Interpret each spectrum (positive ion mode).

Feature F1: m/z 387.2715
[178.1187,37];[205.1303,100] (C10H18N2NaO+);[206.1352,12]
What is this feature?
The ion is C20H36N4NaO2+. Retention time: 3.5 min.

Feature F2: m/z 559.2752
[126.0552,10] (C6H8NO2+);[172.0965,7] (C8H14NO3+);[195.1137,11] (C10H15N2O2+);[263.1388,100] (C14H19N2O3+);[264.1450,12];[360.1895,70];[361.1908,25]
Identity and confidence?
C28H39N4O8+; most likely C28H38N4O8 as [M+H]+. No structure assigned. Retention time: 3.7 min.
Structure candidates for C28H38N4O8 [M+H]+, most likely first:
CC(C)C(NC(=O)CCC(=O)O)C(=O)N1CCCC1C(=O)N1CCCC1C(=O)NC(Cc1ccccc1)C(=O)O (in silico), p=0.14
none of these, p=0.86

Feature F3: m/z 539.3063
[126.0545,7] (C6H8NO2+);[186.1119,8] (C9H16NO3+);[229.1540,100] (C11H21N2O3+);[230.1569,18];[326.2106,54] (C21H28NO2+);[327.2146,11]
What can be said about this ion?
C26H43N4O8+; most likely C26H42N4O8 as [M+H]+. No structure assigned. Class: Polypeptides. Retention time: 3.8 min.

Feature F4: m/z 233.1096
[151.0314,100] (C7H7N2S+ (loss of C6H10));[152.0351,11];[153.0278,5];[233.1077,11]
What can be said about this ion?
C13H17N2S+; most likely C13H16N2S as [M+H]+. No structure assigned. Retention time: 4.3 min.
Structure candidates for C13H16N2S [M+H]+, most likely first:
N-Cyclohexyl-1,3-benzothiazol-2-amine, c1ccc2sc(NC3CCCCC3)nc2c1, p=0.32
none of these, p=0.68

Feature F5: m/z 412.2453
[95.0840,13];[123.1157,24] (C9H15+);[155.0114,22] (C3H8O5P+);[191.1519,17];[241.2347,14];[271.2248,100] (C16H31O3+);[272.2247,42];[353.2473,63] (C17H38O5P+ (loss of CHNO2));[354.2484,25];[393.2639,12]
Which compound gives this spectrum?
Fragments are those of a lysophosphatidylethanolamine. Mass fits LPE 13:0, C18H38NO7P, as [M+H]+. Retention time: 5.1 min.

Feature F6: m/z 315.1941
[131.0853,7] (C10H11+);[147.0780,7];[171.0799,23] (C12H11O+);[187.1111,100] (C13H15O+);[188.1125,22];[199.1105,15] (C14H15O+);[213.1257,28];[227.1438,13] (C16H19O+ (loss of C4H8O2));[269.1846,8];[315.1966,19] (precursor)
Which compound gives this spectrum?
Level 2: 1,4a-dimethyl-9-oxo-7-propan-2-yl-3,4,10,10a-tetrahydro-2H-phenanthrene-1-carboxylic acid | C20H26O3 | [M+H]+ | CC(C)c1ccc2c(c1)C(=O)CC1C(C)(C(=O)O)CCCC21C. Belongs to Lipids and lipid-like molecules / Prenol lipids. Retention time: 5.9 min.

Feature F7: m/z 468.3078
[97.0971,10];[123.1171,7] (C9H15+);[137.1329,10] (C10H17+);[148.1164,7];[232.9290,7];[271.2729,7];[296.2970,24] (C19H38NO+);[297.2955,11];[327.2931,100];[328.2989,23]
Annotation?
lysophosphatidylethanolamine; LPE 17:0; C22H46NO7P; [M+H]+. Retention time: 6.2 min.

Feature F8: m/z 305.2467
[95.0845,51] (C7H11+);[107.0849,39] (C8H11+);[109.1002,34] (C8H13+);[121.1016,29] (C9H13+);[135.1177,53] (C10H15+);[149.1324,31] (C11H17+);[177.1588,33];[189.1640,37] (C14H21+);[203.1771,53];[259.2413,100] (C19H31+ (loss of CH2O2))
Annotation?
The ion is C20H33O2+. Retention time: 7.5 min.

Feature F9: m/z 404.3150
[103.0582,11];[107.0485,11] (C7H7O+);[120.0791,100];[121.0839,8];[131.0490,10] (C9H7O+);[136.0035,6];[149.0607,6] (C9H9O2+);[166.0843,45];[168.0922,8];[204.8490,6]
Annotation?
The ion is C25H42NO3+. Class: Carboxylic acids and derivatives. Retention time: 7.7 min.

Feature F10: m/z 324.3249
[242.2467,100] (C15H32NO+ (loss of C6H10));[243.2508,20];[324.3262,16] (precursor)
Best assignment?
The ion is C21H42NO+. Retention time: 7.9 min.

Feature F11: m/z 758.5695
[111.1164,11] (C8H15+);[137.1293,7];[184.0737,100] (C5H15NO4P+);[195.0046,33] (C5H8O6P+);[563.4812,7];[589.5123,19];[603.5352,40] (C39H71O4+);[604.5286,9] (C38H70NO4+);[617.5535,19] (C40H73O4+);[618.5529,8]
What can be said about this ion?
The ion is C42H81NO8P+. Class: Glycerophospholipids. Retention time: 8.1 min.

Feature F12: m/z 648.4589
[95.0845,6] (C7H11+);[97.1017,8] (C7H13+);[123.1147,5];[135.1147,9];[237.2204,10] (C16H29O+);[240.2253,6];[311.2552,6];[507.4378,100] (C32H59O4+);[508.4426,34];[509.4627,9]
Which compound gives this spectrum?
PE 29:1, C34H66NO8P, [M+H]+; phosphatidylethanolamine by its class-specific fragments. Retention time: 8.4 min.

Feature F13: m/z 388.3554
[105.0702,100] (C8H9+);[106.0754,14];[109.0999,15];[122.0946,14];[149.0229,13];[159.1010,10];[167.9905,11];[169.1614,11];[370.2482,13];[388.3524,36]
What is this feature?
The ion is C26H46NO+. Class: Fatty Acyls. Retention time: 8.6 min.

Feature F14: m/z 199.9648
[108.0017,5];[109.0110,6] (C6H5S+ (loss of CHNS2));[122.0050,6] (C6H4NS+ (loss of CH2S2));[123.0159,5];[165.9780,60] (C7H4NS2+ (loss of H2S));[166.9849,100] (C7H5NS2+•);[167.9865,13];[168.9812,10];[199.9661,8] (precursor)
What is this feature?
C7H6NS3+; most likely C7H5NS3 as [M+H]+. No structure assigned. Retention time: 8.7 min.
Structure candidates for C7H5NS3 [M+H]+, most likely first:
2-(disulfanyl)-1,3-benzothiazole, SSc1nc2ccccc2s1, p=0.29
none of these, p=0.71

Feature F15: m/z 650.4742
[97.1041,5];[110.1058,5];[123.1115,8];[170.9721,8];[181.0457,9];[240.2341,12] (C15H30NO+);[313.2808,5];[509.4552,100] (C32H61O4+);[510.4630,42];[650.4763,6] (precursor)
What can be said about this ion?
[M+H]+ of PE 29:0, C34H68NO8P (rule-based lipid annotation). Retention time: 9.0 min.

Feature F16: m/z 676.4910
[95.0875,9];[137.1332,12] (C10H17+);[173.1317,8] (C13H17+);[211.0744,7];[223.0791,8];[268.2615,8];[510.4522,8] (C31H60NO4+);[535.4748,100] (C34H63O4+);[536.4815,21] (C30H67NO4P+);[537.4711,6]
Which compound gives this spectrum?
Fragments are those of a phosphatidylethanolamine. Mass fits PE 31:1, C36H70NO8P, as [M+H]+. Retention time: 9.3 min.

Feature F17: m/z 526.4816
[167.9918,7];[256.2266,54] (C15H30NO2+);[257.2238,6];[270.2419,100] (C16H32NO2+);[271.2461,8];[284.2584,71] (C17H34NO2+);[285.2587,12] (C21H33+);[298.2728,10] (C18H36NO2+);[402.2253,10];[430.2252,15]
What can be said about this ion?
The ion is C32H64NO4+. Class: Carboxylic acids and derivatives. Retention time: 9.5 min.

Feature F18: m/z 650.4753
[113.1364,5];[197.1913,7] (C13H25O+);[239.2362,6] (C16H31O+);[240.2278,15];[254.2479,5] (C16H32NO+);[365.3600,5];[509.4573,100] (C32H61O4+);[510.4594,24];[511.4662,13];[648.4421,5]
Which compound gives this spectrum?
Level 3: PE 29:0 | C34H68NO8P | [M+H]+. Retention time: 9.5 min.

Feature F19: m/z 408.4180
[284.2945,76] (C18H38NO+);[285.2982,10];[326.3417,100] (C21H44NO+ (loss of C6H10));[327.3445,18];[408.4228,30] (precursor)
What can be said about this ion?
C27H54NO+; most likely C27H53NO as [M+H]+. No structure assigned. Class: Fatty Acyls. Retention time: 9.6 min.

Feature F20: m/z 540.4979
[203.1842,6];[270.2414,100] (C16H32NO2+);[271.2408,21] (C20H31+);[282.2855,10];[284.2615,26];[285.2565,10] (C21H33+);[288.2538,12] (C16H34NO3+);[298.2738,42] (C18H36NO2+);[299.2706,17];[316.2832,10] (C18H38NO3+)
What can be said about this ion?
The ion is C33H66NO4+. Retention time: 9.7 min.

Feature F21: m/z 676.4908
[111.1202,20];[121.0944,20];[165.1749,20];[173.0284,26];[182.0751,18];[268.2633,30] (C17H34NO+);[285.2359,22];[299.2531,27];[535.4710,100] (C34H63O4+);[536.4678,34] (C33H62NO4+)
Best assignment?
phosphatidylethanolamine; PE 31:1; C36H70NO8P; [M+H]+. Only the total of carbons and double bonds is known. Retention time: 9.9 min.

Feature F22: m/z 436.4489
[102.0911,6] (C5H12NO+);[121.1020,4] (C9H13+);[144.1363,5];[186.1918,7];[284.3071,4];[354.3722,100] (C23H48NO+ (loss of C6H10));[355.3715,32];[434.3941,6];[436.4457,45]
Identity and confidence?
The ion is C29H58NO+. Retention time: 10.2 min.
Structure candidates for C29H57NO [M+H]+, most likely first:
N-cyclohexyl-N-methyldocosanamide, CCCCCCCCCCCCCCCCCCCCCC(=O)N(C)C1CCCCC1, p=0.10
CCCCCCCCCCCCCCCCCCCCCCC(=O)NC1CCCCC1 (in silico), p=0.08
none of these, p=0.82

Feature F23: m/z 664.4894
[123.1193,6];[151.1525,4];[240.2346,7];[523.4687,100] (C33H63O4+);[524.4785,20];[525.4805,11]
What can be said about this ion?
PE 30:0, C35H70NO8P, [M+H]+; phosphatidylethanolamine by its class-specific fragments. Retention time: 12.2 min.

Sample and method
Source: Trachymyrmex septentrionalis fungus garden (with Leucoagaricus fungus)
Mass spectrometer: maXis
Sample: material: fungus garden; extract: dichloromethane-methanol 2:1; method: UPLC C18 reversed phase, maXis Q-TOF, ESI positive; health: healthy; latitude and longitude as deposited: 33.01 N, 81.90 W; setting: Georgia (colony collection site)
Data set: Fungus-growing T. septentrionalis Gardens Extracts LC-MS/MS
Tags: Trachymyrmex septentrionalis
Accession: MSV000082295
